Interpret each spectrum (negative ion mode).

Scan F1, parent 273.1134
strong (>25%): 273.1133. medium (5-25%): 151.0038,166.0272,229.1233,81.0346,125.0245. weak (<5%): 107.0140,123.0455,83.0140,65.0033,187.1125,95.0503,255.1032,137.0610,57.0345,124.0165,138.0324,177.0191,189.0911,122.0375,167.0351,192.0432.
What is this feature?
Ion C16H17O4-, likely [M-H]- of C16H18O4; structure open. Collision energy 27.5.

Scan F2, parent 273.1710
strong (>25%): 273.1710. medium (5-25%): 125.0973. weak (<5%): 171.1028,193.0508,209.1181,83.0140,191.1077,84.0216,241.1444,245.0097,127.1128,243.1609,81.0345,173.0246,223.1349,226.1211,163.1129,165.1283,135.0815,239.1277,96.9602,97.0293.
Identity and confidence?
Ion C14H25O5-, likely [M-H]- of C14H26O5; structure open. Collision energy 27.5.
Candidates for C14H26O5 [M-H]-, with the chance of each: 18% COC(C=CC(O)CCCCCCCC(=O)O)OC (in silico) | 82% other

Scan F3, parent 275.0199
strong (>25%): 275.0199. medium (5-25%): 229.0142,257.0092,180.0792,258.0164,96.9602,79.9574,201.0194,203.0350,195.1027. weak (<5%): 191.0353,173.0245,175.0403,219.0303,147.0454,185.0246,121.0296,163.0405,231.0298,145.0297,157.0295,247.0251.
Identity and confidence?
The ion is C13H7O7-. Collision energy 27.5.

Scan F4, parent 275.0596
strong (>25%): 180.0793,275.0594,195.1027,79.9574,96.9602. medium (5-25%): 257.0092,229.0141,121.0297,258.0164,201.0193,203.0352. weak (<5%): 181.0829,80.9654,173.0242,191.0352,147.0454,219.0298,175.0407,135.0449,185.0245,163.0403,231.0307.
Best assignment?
The ion is C11H15O6S-. Likely class: Organic sulfuric acids and derivatives. Collision energy 27.5.

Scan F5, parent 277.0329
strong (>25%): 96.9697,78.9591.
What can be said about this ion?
The ion is C6H14O10P-. Likely class: Organic phosphoric acids and derivatives. Collision energy 27.5.

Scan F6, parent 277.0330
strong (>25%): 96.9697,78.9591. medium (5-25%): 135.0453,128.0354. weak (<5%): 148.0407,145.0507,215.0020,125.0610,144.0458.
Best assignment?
Fragment formulas: 96.9697 H2O4P-, 78.9591 O3P-. The ion is C6H14O10P-. Likely class: Organic phosphoric acids and derivatives. Collision energy 27.5.

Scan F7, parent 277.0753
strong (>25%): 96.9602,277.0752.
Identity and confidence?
Ion C11H17O6S-, likely [M-H]- of C11H18O6S; structure open. Collision energy 27.5.

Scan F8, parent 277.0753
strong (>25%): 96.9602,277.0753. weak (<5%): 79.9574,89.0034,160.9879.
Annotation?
Ion C11H17O6S-, likely [M-H]- of C11H18O6S; structure open. Collision energy 27.5.

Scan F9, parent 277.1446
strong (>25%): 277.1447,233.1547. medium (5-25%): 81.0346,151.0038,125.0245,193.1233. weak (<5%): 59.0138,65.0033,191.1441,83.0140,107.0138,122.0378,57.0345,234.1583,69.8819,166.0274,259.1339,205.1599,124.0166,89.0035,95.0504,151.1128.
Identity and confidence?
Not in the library, but it fragments like phlorisovalerophenone (CC(C)CC(=O)c1c(O)cc(O)cc1O) offset by +68.0626 = +C5H8. Formula C16H22O4, [M-H]-. Treat the relationship as a lead only. Collision energy 27.5.

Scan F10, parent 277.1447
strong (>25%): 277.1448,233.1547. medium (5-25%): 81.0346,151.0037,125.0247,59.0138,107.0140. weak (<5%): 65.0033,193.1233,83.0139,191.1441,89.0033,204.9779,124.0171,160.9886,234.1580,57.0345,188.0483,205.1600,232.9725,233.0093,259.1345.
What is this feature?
Peaks explained: 233.1547 C15H21O2-, 125.0247 C6H5O3-, 81.0346 C5H5O-, 59.0138 C2H3O2-. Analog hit: phlorisovalerophenone | CC(C)CC(=O)c1c(O)cc(O)cc1O | [M-H]- | delta +68.0626 | +C5H8. Likely C16H22O4, observed as [M-H]-. Treat the relationship as a lead only. Collision energy 27.5.

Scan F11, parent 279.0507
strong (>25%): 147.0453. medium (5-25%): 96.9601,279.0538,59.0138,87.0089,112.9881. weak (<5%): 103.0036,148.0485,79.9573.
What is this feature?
Ion C13H11O7-, likely [M-H]- of C13H12O7; structure open. Likely class: Cinnamic acids and derivatives. Collision energy 27.5.
Candidates for C13H12O7 [M-H]-, with the chance of each: 17% O=C(C=Cc1ccccc1)OC(=O)C(O)C(O)C(=O)O | 3% 2-hydroxy-3-(3-phenylprop-2-enoyloxy)butanedioic acid, O=C(C=Cc1ccccc1)OC(C(=O)O)C(O)C(=O)O (in silico) | 80% other

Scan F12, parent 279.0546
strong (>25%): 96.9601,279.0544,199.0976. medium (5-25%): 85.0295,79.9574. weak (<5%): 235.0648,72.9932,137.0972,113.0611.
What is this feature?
Fragment formulas: 199.0976 C10H15O4-, 96.9601 HO4S-, 85.0295 C4H5O2-. Ion C10H15O7S-, likely [M-H]- of C10H16O7S; structure open. Collision energy 27.5.

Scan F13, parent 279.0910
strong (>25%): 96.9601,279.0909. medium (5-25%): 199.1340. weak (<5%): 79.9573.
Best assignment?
Assigned ions: 199.1340 C11H19O3-, 96.9601 HO4S-. Ion C11H19O6S-, likely [M-H]- of C11H20O6S; structure open. Collision energy 27.5.

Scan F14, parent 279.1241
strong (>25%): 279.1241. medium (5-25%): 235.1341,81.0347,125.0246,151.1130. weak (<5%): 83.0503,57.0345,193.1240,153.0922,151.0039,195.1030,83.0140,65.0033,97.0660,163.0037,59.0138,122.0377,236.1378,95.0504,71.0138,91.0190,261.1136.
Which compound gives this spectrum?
Ion C15H19O5-, likely [M-H]- of C15H20O5; structure open. Likely class: Organooxygen compounds. Collision energy 27.5.
Candidates for C15H20O5 [M-H]-, with the chance of each: 13% CC(=O)CCCCCCC(=O)c1c(O)cc(O)cc1O (in silico) | 87% other

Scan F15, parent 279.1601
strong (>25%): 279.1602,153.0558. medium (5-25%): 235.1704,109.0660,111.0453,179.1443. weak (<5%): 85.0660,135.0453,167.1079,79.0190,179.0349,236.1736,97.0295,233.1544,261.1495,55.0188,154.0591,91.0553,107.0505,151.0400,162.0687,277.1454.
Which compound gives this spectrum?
The ion is C16H23O4-. Collision energy 27.5.

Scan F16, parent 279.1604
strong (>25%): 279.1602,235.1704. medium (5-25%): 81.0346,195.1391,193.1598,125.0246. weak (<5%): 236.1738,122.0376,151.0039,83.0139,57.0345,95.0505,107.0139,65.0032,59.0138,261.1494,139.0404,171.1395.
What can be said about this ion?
Assigned ions: 235.1704 C15H23O2-, 195.1391 C12H19O2-, 193.1598 C13H21O-, 125.0246 C6H5O3-, 81.0346 C5H5O-. The ion is C16H23O4-. Likely class: Organooxygen compounds. Collision energy 27.5.

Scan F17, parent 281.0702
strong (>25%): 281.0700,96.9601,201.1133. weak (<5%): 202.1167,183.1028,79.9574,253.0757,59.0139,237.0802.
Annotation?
Fragments: 201.1133 C10H17O4-, 96.9601 HO4S-. Ion C10H17O7S-, likely [M-H]- of C10H18O7S; structure open. Collision energy 27.5.

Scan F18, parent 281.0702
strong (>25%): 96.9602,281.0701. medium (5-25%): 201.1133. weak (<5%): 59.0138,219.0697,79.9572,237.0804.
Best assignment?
Ion C10H17O7S-, likely [M-H]- of C10H18O7S; structure open. Collision energy 27.5.

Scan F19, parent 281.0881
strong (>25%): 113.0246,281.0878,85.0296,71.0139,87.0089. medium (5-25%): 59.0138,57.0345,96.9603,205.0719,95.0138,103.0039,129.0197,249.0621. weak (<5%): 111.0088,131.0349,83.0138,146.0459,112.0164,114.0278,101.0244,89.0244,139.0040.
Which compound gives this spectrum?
The ion is C10H17O9-. Collision energy 27.5.

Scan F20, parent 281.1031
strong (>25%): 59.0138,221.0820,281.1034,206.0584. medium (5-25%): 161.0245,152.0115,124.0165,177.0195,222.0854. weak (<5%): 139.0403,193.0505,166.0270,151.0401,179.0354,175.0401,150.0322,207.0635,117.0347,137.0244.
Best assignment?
The ion is C14H17O6-. Collision energy 27.5.

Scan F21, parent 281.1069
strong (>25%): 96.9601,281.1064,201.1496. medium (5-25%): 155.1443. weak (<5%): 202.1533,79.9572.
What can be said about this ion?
Ion C11H21O6S-, likely [M-H]- of C11H22O6S; structure open. Collision energy 27.5.

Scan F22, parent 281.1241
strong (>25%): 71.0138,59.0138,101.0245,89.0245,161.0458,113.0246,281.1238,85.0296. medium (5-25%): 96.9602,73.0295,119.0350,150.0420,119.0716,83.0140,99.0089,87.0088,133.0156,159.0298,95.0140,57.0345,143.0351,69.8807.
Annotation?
Ion C11H21O8-, likely [M-H]- of C11H22O8; structure open. Collision energy 27.5.
Candidates for C11H22O8 [M-H]-, with the chance of each: 6% CC(O)C(O)CCOC1OC(CO)C(O)C(O)C1O | 5% CC(C)(O)C(O)COC1OC(CO)C(O)C(O)C1O (in silico) | 89% other

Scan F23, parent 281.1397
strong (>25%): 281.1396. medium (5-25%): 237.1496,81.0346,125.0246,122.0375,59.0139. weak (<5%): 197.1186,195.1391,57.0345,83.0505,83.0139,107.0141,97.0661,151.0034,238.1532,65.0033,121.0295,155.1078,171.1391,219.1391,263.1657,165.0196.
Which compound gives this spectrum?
Fragments: 237.1496 C14H21O3-, 81.0346 C5H5O-. Ion C15H21O5-, likely [M-H]- of C15H22O5; structure open. Collision energy 27.5.

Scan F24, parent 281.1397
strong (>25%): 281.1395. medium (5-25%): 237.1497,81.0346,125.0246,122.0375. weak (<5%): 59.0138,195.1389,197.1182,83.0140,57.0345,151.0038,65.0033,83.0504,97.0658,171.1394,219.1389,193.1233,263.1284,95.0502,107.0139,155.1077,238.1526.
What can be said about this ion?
Ion C15H21O5-, likely [M-H]- of C15H22O5; structure open. Collision energy 27.5.

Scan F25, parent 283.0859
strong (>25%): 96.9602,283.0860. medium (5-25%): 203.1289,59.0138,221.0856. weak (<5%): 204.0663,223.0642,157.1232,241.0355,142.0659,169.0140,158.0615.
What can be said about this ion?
The ion is C10H19O7S-. Collision energy 27.5.

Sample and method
Study organism: Syzygium hancei
Instrument: Q Exactive
Project: Reference metabolome of Syzygium hancei, several tissues, redundant spectra removed
